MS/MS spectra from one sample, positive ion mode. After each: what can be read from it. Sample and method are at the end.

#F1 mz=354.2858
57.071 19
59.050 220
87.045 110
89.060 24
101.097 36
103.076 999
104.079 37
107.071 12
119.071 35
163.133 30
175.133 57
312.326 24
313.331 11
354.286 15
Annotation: Ion C17H40NO6+, likely [M+NH4]+ of C17H36O6; structure open. Eluted at 8.6 min.
Possible structures for C17H36O6 [M+NH4]+ (probability): CCCCOCCOCCOCOCCOCCOCCCC, p=42%; not listed, p=58%
Peak formulas, by exact mass: m/z 59.050 C3H7O+; m/z 87.045 C4H7O2+; m/z 103.076 C5H11O2+; m/z 175.133 C9H19O3+ (C8H21NO3 lost); m/z 354.286 C17H40NO6+ precursor

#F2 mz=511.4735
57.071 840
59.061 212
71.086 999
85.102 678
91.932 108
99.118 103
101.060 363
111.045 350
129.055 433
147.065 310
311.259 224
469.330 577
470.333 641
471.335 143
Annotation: Composition C32H63O4+; not identified further. Eluted at 8.6 min.
Peak formulas, by exact mass: m/z 57.071 C4H9+; m/z 71.086 C5H11+; m/z 85.102 C6H13+; m/z 99.118 C7H15+; m/z 101.060 C5H9O2+; m/z 111.045 C6H7O2+; m/z 129.055 C6H9O3+; m/z 147.065 C6H11O4+; m/z 311.259 C19H35O3+

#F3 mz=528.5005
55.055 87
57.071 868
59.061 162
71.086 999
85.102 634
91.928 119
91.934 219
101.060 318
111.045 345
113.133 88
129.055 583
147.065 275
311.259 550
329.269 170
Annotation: Ion C32H66NO4+, likely [M+NH4]+ of C32H62O4; structure open. Eluted at 8.6 min.
Possible structures for C32H62O4 [M+NH4]+ (probability): bis(11-methyldodecyl) hexanedioate, CC(C)CCCCCCCCCCOC(=O)CCCCC(=O)OCCCCCCCCCCC(C)C, p=23%; ditridecyl hexanedioate, CCCCCCCCCCCCCOC(=O)CCCCC(=O)OCCCCCCCCCCCCC, p=6%; bis(3-butylnonyl) hexanedioate, CCCCCCC(CCCC)CCOC(=O)CCCCC(=O)OCCC(CCCC)CCCCCC, p=5%; not listed, p=66%
Peak formulas, by exact mass: m/z 55.055 C4H7+; m/z 57.071 C4H9+; m/z 71.086 C5H11+; m/z 85.102 C6H13+; m/z 101.060 C5H9O2+; m/z 111.045 C6H7O2+; m/z 113.133 C8H17+; m/z 129.055 C6H9O3+; m/z 147.065 C6H11O4+; m/z 329.269 C19H37O4+ (C13H29N lost)

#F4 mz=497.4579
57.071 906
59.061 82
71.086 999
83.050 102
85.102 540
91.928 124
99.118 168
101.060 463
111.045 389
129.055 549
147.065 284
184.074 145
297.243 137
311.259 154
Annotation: Composition C31H61O4+; not identified further. Eluted at 8.7 min.
Peak formulas, by exact mass: m/z 57.071 C4H9+; m/z 71.086 C5H11+; m/z 83.050 C5H7O+; m/z 85.102 C6H13+; m/z 99.118 C7H15+; m/z 101.060 C5H9O2+; m/z 111.045 C6H7O2+; m/z 129.055 C6H9O3+; m/z 147.065 C6H11O4+; m/z 297.243 C18H33O3+; m/z 311.259 C19H35O3+ (C12H26O lost)

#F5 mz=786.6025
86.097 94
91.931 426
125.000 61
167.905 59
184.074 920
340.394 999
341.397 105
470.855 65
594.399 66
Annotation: Lipid: PC 36:2 (C44H84NO8P, [M+H]+). Eluted at 8.7 min.
Peak formulas, by exact mass: m/z 86.097 C5H12N+; m/z 125.000 C2H6O4P+; m/z 184.074 C5H15NO4P+; m/z 340.394 C23H50N+

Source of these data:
Organism: Homo sapiens
Acquired on: Q-Exactive
Study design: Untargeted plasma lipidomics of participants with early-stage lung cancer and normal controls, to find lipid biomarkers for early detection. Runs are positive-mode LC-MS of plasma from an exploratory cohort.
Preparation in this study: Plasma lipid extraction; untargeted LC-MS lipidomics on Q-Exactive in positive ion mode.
Material: plasma
Clinical group: normal control
Method: positive mode LC-MS, Q-Exactive
Data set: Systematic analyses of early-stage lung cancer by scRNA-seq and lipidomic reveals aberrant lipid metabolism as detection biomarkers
